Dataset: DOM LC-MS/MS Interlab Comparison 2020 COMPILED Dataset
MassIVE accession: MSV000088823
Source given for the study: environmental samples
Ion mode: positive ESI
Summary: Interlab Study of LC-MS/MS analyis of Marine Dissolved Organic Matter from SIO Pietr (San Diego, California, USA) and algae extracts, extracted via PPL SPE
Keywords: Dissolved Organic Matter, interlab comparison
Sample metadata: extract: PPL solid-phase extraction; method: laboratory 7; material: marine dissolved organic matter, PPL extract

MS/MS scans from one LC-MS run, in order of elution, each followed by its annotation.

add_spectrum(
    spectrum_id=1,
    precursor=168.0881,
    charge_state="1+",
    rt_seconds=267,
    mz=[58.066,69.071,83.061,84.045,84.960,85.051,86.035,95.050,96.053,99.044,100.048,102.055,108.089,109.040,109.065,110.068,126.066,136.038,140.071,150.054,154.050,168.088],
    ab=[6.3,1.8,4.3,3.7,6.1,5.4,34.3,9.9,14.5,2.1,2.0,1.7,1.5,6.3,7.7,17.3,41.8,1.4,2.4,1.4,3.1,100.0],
    label=["C3H8N+","","C4H7N2+ loss of C2H3N3O","C4H6NO+ loss of C2H4N4","","","","","","","","","","C5H5N2O+ loss of CH5N3","","","C5H8N3O+ loss of CH2N2","","","","","C6H10N5O+ precursor"]
)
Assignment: C6H10N5O+; most likely C6H9N5O as [M+H]+. No structure assigned. Class: Triazines. (p = 0.92).
Possible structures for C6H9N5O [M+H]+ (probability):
- n-cyclopropylammeline, Nc1nc(O)nc(NC2CC2)n1: 0.32
- 6-amino-4-(prop-2-enylamino)-1H-1,3,5-triazin-2-one, C=CCNc1nc(N)[nH]c(=O)n1: 0.06
- not listed: 0.62

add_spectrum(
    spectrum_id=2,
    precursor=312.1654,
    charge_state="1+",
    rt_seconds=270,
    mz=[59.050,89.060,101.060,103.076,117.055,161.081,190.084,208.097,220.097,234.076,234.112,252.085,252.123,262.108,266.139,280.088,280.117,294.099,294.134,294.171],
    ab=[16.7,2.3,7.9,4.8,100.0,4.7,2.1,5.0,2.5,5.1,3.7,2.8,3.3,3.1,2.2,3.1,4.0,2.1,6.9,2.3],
    label=["C3H7O+","","C5H9O2+","C5H11O2+","C5H9O3+","C7H13O4+","","C11H14NO3+","","","","","","","","","","","",""]
)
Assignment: C12H26NO8+; most likely C12H22O8 as [M+NH4]+. No structure assigned. (p = 0.98).
Possible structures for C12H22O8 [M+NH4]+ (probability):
- COC(=O)COCCOCCOCCOCC(=O)OC: 0.09
- CC(O)C(=O)OCCOCCOCCOC(=O)C(C)O: 0.08
- O=C(O)CCOCCOCCOCCOCCC(=O)O: 0.06
- COCC(=O)OCCOCCOCCOC(=O)COC: 0.04
- not listed: 0.73

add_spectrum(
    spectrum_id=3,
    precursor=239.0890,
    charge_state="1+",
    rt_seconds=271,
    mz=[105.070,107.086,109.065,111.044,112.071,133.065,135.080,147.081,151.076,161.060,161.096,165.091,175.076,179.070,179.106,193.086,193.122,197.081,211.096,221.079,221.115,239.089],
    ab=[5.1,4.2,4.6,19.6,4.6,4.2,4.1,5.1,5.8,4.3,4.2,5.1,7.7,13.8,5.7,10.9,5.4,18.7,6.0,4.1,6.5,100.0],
    label=["C8H9+","C8H11+","C7H9O+","C6H7O2+","","C9H9O+","C9H11O+","C10H11O+ loss of H5NaO4","C9H11O2+ loss of CH5NaO3","C10H9O2+ loss of H7NaO3","","C10H13O2+ loss of H3NaO3","","C10H11O3+ loss of H5NaO2","","","","C10H13O4+ loss of H3NaO","","C10H14NaO4+ loss of H2O","","C10H16NaO5+ precursor"]
)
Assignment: The ion is C10H16NaO5+. Another ion of the same compound would help confirm this. (p = 0.98)

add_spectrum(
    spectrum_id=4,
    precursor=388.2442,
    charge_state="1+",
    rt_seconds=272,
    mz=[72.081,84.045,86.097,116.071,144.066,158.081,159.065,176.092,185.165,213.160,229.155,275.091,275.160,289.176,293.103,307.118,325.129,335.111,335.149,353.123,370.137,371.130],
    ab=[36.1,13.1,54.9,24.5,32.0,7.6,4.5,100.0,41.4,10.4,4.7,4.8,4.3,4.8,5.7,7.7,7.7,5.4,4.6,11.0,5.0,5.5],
    label=["C4H10N+","C4H6NO+","C5H12N+","C5H10NO2+","C6H10NO3+","C7H12NO3+","C7H11O4+","C7H14NO4+","C10H21N2O+","C11H21N2O2+","C11H21N2O3+","","","C13H25N2O5+ loss of C5H9NO","","","","","","","",""]
)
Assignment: C18H34N3O6+; most likely C18H33N3O6 as [M+H]+. No structure assigned. (p = 0.98)

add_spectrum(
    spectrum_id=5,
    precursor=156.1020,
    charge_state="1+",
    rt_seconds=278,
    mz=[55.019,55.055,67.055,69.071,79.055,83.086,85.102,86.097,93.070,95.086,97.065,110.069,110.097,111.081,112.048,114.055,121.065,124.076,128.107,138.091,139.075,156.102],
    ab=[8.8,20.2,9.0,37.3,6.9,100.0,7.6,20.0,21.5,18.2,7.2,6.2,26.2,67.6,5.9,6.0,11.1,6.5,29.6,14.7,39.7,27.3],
    label=["C3H3O+","C4H7+","C5H7+ loss of C3H7NO2","C5H9+ loss of C3H5NO2","C6H7+ loss of C2H7NO2","C6H11+ loss of C2H3NO2","C6H13+ loss of C2HNO2","C5H12N+ loss of C3H2O2","C7H9+ loss of CH5NO2","C7H11+ loss of CH3NO2","C6H9O+ loss of C2H5NO","","C7H12N+ loss of CH2O2","C7H11O+ loss of CH3NO","","C5H8NO2+ loss of C3H6","C8H9O+ loss of H2O + NH3","C7H10NO+ loss of CH4O","C7H14NO+ loss of CO","C8H12NO+ loss of H2O","C8H11O2+ loss of NH3","C8H14NO2+ precursor"]
)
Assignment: The ion is C8H14NO2+. (p = 1.00)

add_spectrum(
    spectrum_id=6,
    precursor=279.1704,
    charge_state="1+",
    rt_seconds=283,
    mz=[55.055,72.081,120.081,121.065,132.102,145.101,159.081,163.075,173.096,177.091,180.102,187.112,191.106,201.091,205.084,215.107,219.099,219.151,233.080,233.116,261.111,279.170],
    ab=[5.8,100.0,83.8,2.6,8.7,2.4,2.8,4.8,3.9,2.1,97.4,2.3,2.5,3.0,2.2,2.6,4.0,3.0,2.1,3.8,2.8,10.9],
    label=["C4H7+","C4H10N+","C8H10N+","","C6H14NO2+","","","C10H11O2+","","","C10H14NO2+ loss of C5H9NO","","","","","","","","","","","C15H23N2O3+ precursor"]
)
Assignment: C15H23N2O3+; most likely C15H22N2O3 as [M+H]+. No structure assigned. (p = 0.98).
Possible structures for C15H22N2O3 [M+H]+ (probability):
- COC(=O)C(Cc1ccccc1)NC(=O)C(N)C(C)C: 0.52
- methyl 2-(2-aminopentanoylamino)-3-phenylpropanoate, CCCC(N)C(=O)NC(Cc1ccccc1)C(=O)OC: 0.08
- not listed: 0.40

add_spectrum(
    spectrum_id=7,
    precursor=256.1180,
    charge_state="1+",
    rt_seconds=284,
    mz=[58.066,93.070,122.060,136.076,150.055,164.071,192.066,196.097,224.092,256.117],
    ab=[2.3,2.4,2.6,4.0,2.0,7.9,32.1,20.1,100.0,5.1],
    label=["","","","C8H10NO+","","C9H10NO2+ loss of C3H8O3","C10H10NO3+ loss of C2H8O2","C10H14NO3+ loss of C2H4O2","C11H14NO4+ loss of CH4O","C12H18NO5+ precursor"]
)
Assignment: C12H18NO5+; most likely C12H17NO5 as [M+H]+. No structure assigned. (p = 0.94).
Possible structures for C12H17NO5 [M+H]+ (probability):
- COC(=O)CCC1(C)C=C(CC(=O)OC)NC1=O: 0.08
- COC(=O)C=C1CNC(=O)C1(C)CCC(=O)OC: 0.06
- COC(=O)CCC1C(=O)NC2(C)OC(=O)CC12C: 0.04
- not listed: 0.82

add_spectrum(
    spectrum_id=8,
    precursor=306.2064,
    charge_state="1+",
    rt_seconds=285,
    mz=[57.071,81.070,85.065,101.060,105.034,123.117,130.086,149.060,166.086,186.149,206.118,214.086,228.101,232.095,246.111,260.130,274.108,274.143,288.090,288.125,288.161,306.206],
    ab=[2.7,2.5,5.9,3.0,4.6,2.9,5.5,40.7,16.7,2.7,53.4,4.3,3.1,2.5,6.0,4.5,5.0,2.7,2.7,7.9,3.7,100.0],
    label=["C4H9+","C6H9+","C5H9O+","C5H9O2+","C7H5O+","C9H15+","C6H12NO2+","C9H9O2+","C9H12NO2+","C10H20NO2+","C12H16NO2+","","","","","","","","","","","C18H28NO3+ precursor"]
)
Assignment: C18H28NO3+; most likely C18H27NO3 as [M+H]+. No structure assigned. (p = 0.95).
Possible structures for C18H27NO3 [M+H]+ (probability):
- CC1(C)CC(O)CC(C)(C)N1CCOC(=O)c1ccccc1 (in silico): 0.13
- not listed: 0.87

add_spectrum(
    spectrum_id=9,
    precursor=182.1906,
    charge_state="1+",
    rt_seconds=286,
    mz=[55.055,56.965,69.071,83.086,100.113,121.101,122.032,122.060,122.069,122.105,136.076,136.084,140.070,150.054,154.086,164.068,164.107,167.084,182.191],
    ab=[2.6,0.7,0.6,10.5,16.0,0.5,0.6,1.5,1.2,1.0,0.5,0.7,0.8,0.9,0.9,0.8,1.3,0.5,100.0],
    label=["C4H7+","","","C6H11+ loss of C6H13N","C6H14N+ loss of C6H10","","","","","","","","","","","","","","C12H24N+ precursor"]
)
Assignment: The ion is C12H24N+. (p = 1.00)

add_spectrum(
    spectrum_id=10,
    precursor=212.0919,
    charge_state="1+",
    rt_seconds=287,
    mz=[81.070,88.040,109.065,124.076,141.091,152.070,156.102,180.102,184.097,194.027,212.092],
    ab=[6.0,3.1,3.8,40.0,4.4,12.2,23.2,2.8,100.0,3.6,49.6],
    label=["C6H9+","","","C7H10NO+ loss of C3H4O3","C8H13O2+ loss of C2HNO2","C8H10NO2+ loss of C2H4O2","C8H14NO2+ loss of C2O2","","C9H14NO3+ loss of CO","","C10H14NO4+ precursor"]
)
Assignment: The ion is C10H14NO4+. (p = 0.99)

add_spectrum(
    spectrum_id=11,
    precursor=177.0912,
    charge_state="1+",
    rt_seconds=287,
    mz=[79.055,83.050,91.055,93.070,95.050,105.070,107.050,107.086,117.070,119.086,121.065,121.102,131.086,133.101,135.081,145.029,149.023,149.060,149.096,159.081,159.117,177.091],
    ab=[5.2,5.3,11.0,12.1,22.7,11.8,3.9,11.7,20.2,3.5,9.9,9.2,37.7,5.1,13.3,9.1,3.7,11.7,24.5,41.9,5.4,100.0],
    label=["C6H7+ loss of C5H6O2","C5H7O+ loss of C6H6O","C7H7+ loss of C4H6O2","C7H9+ loss of C4H4O2","C6H7O+ loss of C5H6O","C8H9+ loss of C3H4O2","C7H7O+ loss of C4H6O","C8H11+ loss of C3H2O2","C9H9+ loss of C2H4O2","C9H11+ loss of C2H2O2","C8H9O+ loss of C3H4O","C9H13+ loss of C2O2","C10H11+ loss of CH2O2","C10H13+ loss of CO2","C9H11O+ loss of C2H2O","","","C9H9O2+ loss of C2H4","C10H13O+ loss of CO","C11H11O+ loss of H2O","","C11H13O2+ precursor"]
)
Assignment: The ion is C11H13O2+. (p = 1.00)

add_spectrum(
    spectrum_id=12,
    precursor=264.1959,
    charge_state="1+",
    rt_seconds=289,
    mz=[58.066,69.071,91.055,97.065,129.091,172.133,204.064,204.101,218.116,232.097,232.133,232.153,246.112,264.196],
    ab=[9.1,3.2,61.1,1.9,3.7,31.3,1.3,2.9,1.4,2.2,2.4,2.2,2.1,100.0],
    label=["C3H8N+","C5H9+","C7H7+","","C7H13O2+","C9H18NO2+ loss of C7H8","","","","","","","","C16H26NO2+ precursor"]
)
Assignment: C16H26NO2+; most likely C16H26NO2 as [M]+. No structure assigned. (p = 0.90).
Possible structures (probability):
- COC(=O)CCCCC[N+](C)(C)Cc1ccccc1 as [M]+ (in silico): 0.21
- methyl 6-[benzyl(ethyl)amino]hexanoate, CCN(CCCCCC(=O)OC)Cc1ccccc1 as [M+H]+: 0.09
- not listed: 0.70

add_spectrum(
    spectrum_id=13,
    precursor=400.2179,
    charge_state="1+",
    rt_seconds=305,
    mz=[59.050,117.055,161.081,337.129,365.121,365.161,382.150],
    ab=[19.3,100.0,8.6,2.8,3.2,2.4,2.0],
    label=["C3H7O+","C5H9O3+","C7H13O4+","","","",""]
)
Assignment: C16H34NO10+; most likely C16H30O10 as [M+NH4]+. No structure assigned. Class: Carboxylic acids and derivatives. (p = 0.94).
Possible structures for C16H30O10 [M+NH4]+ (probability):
- COC(=O)COCCOCCOCCOCCOCCOCC(=O)OC: 0.47
- O=C(O)CCOCCOCCOCCOCCOCCOCCC(=O)O: 0.04
- not listed: 0.49

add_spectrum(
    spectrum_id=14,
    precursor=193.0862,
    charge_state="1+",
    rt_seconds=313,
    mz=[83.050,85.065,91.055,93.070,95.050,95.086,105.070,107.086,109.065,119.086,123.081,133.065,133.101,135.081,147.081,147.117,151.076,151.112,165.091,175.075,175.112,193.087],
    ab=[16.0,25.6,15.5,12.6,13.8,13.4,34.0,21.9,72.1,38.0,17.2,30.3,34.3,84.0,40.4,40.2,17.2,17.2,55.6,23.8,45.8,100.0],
    label=["C5H7O+","C5H9O+","C7H7+","C7H9+","C6H7O+ loss of C5H6O2","C7H11+ loss of C4H2O3","C8H9+ loss of C3H4O3","C8H11+ loss of C3H2O3","C7H9O+ loss of C4H4O2","C9H11+ loss of C2H2O3","C8H11O+ loss of C3H2O2","C9H9O+ loss of C2H4O2","","C9H11O+ loss of C2H2O2","C10H11O+ loss of CH2O2","","C9H11O2+ loss of C2H2O","","C10H13O2+ loss of CO","C11H11O2+ loss of H2O","","C11H13O3+ precursor"]
)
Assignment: The ion is C11H13O3+. (p = 1.00)

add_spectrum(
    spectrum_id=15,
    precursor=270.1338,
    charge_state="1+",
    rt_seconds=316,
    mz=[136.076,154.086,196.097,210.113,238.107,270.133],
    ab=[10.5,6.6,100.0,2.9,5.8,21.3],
    label=["C8H10NO+","C8H12NO2+","C10H14NO3+ loss of C3H6O2","","C12H16NO4+ loss of CH4O","C13H20NO5+ precursor"]
)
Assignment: The ion is C13H20NO5+. (p = 1.00)

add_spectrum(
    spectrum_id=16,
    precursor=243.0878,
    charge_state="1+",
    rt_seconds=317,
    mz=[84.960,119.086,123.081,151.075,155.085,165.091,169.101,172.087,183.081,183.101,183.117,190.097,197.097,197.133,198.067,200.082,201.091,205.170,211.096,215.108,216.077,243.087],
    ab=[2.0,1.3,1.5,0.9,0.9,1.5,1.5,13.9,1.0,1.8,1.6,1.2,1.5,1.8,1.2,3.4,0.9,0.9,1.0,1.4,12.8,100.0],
    label=["","C9H11+","","","","","","C10H10N3+ loss of C2HNO2","","","","","","","C11H8N3O+ loss of CH3NO","C11H10N3O+ loss of HNCO","","","","","C11H10N3O2+ loss of HCN","C12H11N4O2+ precursor"]
)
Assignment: lumichrome, Cc1cc2nc3[nH]c(=O)[nH]c(=O)c3nc2cc1C or a close isomer (C12H10N4O2, [M+H]+). Class: Pteridines and derivatives. (p = 0.95).
Possible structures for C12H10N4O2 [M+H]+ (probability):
- lumichrome, Cc1cc2nc3[nH]c(=O)[nH]c(=O)c3nc2cc1C: 0.48
- 8,9-dimethyl-1H-pyrimido[5,4-c]cinnoline-2,4-dione, Cc1cc2nnc3c(=O)[nH]c(=O)[nH]c3c2cc1C: 0.07
- not listed: 0.45

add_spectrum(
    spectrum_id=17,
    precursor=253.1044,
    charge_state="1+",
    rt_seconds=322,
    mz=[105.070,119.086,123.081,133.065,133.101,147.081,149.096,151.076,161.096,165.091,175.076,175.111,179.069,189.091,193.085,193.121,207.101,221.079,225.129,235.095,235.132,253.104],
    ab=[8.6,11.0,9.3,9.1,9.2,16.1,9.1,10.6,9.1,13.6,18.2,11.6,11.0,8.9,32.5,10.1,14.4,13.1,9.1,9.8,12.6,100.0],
    label=["C8H9+","C9H11+","C8H11O+","C9H9O+","C10H13+","C10H11O+","C10H13O+","C9H11O2+","C11H13O+ loss of H5NaO4","C10H13O2+ loss of CH5NaO3","C11H11O2+ loss of H7NaO3","","C8H12NaO3+ loss of C3H6O2","","C9H14NaO3+ loss of C2H4O2","","C10H16NaO3+ loss of CH2O2","C10H14NaO4+ loss of CH4O","","C11H16NaO4+ loss of H2O","","C11H18NaO5+ precursor"]
)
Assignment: The ion is C11H18NaO5+. Another ion of the same compound would help confirm this. (p = 0.95)

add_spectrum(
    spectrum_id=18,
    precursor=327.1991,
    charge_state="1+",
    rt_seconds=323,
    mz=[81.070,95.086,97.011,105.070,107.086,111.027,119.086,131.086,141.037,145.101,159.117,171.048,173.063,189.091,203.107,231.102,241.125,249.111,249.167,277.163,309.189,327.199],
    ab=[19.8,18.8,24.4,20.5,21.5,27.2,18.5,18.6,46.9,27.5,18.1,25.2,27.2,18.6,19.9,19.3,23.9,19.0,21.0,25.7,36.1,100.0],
    label=["C6H9+","C7H11+","C5H5S+","C8H9+","C8H11+","C6H7S+","C9H11+","C10H11+","C7H9OS+","C11H13+","C12H15+","C8H11O2S+","C8H13O2S+","","","","","","C16H25S+ loss of C2H6O3","C17H25OS+ loss of CH6O2","C18H29O2S+ loss of H2O","C18H31O3S+ precursor"]
)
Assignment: The ion is C18H31O3S+. (p = 0.97)

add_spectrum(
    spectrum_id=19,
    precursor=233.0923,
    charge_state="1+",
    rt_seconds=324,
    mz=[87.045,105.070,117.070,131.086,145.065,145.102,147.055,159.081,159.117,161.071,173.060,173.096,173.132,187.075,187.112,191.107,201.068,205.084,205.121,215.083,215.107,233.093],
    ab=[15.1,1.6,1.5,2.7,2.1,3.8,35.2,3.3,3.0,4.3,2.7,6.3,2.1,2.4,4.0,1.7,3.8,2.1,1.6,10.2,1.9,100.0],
    label=["C4H7O2+","C8H9+","C9H9+","C10H11+","C10H9O+ loss of C2H4N2O2","C11H13+ loss of CN2O3","C8H7N2O+ loss of C4H6O2","C11H11O+ loss of CH2N2O2","","C9H9N2O+ loss of C3H4O2","C11H9O2+ loss of CH4N2O","","","","","","","","","C12H11N2O2+ loss of H2O","","C12H13N2O3+ precursor"]
)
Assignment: C12H13N2O3+; most likely C12H12N2O3 as [M+H]+. No structure assigned. (p = 0.95)

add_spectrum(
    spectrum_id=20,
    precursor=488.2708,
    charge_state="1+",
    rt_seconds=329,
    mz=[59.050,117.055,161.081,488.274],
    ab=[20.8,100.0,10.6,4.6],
    label=["C3H7O+","C5H9O3+","C7H13O4+","C20H42NO12+ precursor"]
)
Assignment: C20H42NO12+; most likely C20H38O12 as [M+NH4]+. No structure assigned. Class: Carboxylic acids and derivatives. (p = 0.94).
Possible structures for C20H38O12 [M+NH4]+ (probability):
- COC(=O)COCCOCCOCCOCCOCCOCCOCCOCC(=O)OC: 0.46
- O=C(O)CCOCCOCCOCCOCCOCCOCCOCCOCCC(=O)O: 0.08
- not listed: 0.46

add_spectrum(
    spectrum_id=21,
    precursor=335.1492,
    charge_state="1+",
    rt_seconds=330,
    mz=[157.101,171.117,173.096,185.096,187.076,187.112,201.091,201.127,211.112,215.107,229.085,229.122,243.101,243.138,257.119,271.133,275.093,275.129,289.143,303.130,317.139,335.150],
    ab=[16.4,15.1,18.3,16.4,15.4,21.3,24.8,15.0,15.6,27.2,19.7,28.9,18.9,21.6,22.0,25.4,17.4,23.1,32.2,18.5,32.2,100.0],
    label=["C12H13+","C13H15+","C12H13O+","C13H13O+","C12H11O2+","C13H15O+","C13H13O2+","C14H17O+","C15H15O+","C14H15O2+","","","","","C16H17O3+ loss of C2H6O3","C17H19O3+ loss of CH2O2 + H2O","C15H15O5+ loss of C3H8O","C16H19O4+ loss of C2H4O2","C17H21O4+ loss of CH2O2","","C18H21O5+ loss of H2O","C18H23O6+ precursor"]
)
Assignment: The ion is C18H23O6+. (p = 1.00)

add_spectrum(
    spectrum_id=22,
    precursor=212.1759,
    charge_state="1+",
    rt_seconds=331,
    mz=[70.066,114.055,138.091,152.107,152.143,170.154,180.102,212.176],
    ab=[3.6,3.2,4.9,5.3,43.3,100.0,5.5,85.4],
    label=["","","C8H12NO+ loss of C3H10N2","C9H14NO+ loss of C2H8N2","C10H18N+ loss of CH4N2O","C10H20NO+ loss of CH2N2","","C11H22N3O+ precursor"]
)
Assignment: C11H22N3O+; most likely C11H21N3O as [M+H]+. No structure assigned. (p = 0.80)

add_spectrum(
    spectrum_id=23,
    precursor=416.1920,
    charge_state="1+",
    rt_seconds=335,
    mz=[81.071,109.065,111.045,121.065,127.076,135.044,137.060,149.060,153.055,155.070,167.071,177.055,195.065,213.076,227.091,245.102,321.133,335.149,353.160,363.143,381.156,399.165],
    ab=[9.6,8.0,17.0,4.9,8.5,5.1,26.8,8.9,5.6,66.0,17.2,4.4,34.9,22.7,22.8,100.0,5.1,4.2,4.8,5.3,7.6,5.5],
    label=["C6H9+","C7H9O+","C6H7O2+","C8H9O+","C7H11O2+","C8H7O2+","C8H9O2+","C9H9O2+","C8H9O3+","C8H11O3+","C9H11O3+","C10H9O3+","C10H11O4+","C10H13O5+","","C11H17O6+","","C18H23O6+ loss of CH7NO3","","","C19H25O8+ loss of H2O + NH3","C19H27O9+ loss of NH3"]
)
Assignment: C19H30NO9+; most likely C19H26O9 as [M+NH4]+. No structure assigned. (p = 0.99)

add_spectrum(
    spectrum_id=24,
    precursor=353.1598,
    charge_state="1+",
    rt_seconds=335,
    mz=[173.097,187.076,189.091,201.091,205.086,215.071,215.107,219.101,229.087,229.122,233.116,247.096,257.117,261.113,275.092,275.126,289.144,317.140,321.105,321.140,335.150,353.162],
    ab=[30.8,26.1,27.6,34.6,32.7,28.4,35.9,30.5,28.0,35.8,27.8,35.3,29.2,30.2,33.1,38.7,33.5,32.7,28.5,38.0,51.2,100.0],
    label=["C12H13O+","C12H11O2+","C12H13O2+","C13H13O2+","C12H13O3+","","C14H15O2+","","","C15H17O2+","","","C16H17O3+ loss of C2H8O4","C15H17O4+ loss of C3H8O3","C15H15O5+ loss of C3H10O2","","C17H21O4+ loss of CH2O2 + H2O","C18H21O5+ loss of 2 H2O","","","C18H23O6+ loss of H2O","C18H25O7+ precursor"]
)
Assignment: C18H25O7+; most likely C18H24O7 as [M+H]+. No structure assigned. (p = 0.91)

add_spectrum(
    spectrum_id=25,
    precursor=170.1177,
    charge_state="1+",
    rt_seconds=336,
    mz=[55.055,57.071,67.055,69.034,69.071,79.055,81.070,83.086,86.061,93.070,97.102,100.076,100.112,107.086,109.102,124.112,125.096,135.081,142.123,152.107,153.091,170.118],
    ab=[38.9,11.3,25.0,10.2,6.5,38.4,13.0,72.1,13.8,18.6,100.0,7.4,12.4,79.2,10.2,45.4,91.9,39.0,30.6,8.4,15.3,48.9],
    label=["C4H7+","","C5H7+","C4H5O+","C5H9+","C6H7+ loss of C3H9NO2","C6H9+ loss of C3H7NO2","C6H11+ loss of C3H5NO2","C4H8NO+ loss of C5H8O","C7H9+ loss of C2H7NO2","C7H13+ loss of C2H3NO2","","C6H14N+ loss of C3H2O2","C8H11+ loss of CH5NO2","","C8H14N+ loss of CH2O2","C8H13O+ loss of CH3NO","C9H11O+ loss of H2O + NH3","","","","C9H16NO2+ precursor"]
)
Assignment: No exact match. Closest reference: Azelaic acid, O=C(O)CCCCCCCC(=O)O ([M+H-H2O]+ 171.1016), shifted by -0.9840 (+HN -O). Ion formula C9H16NO2+. The formula is firmer than the structure.
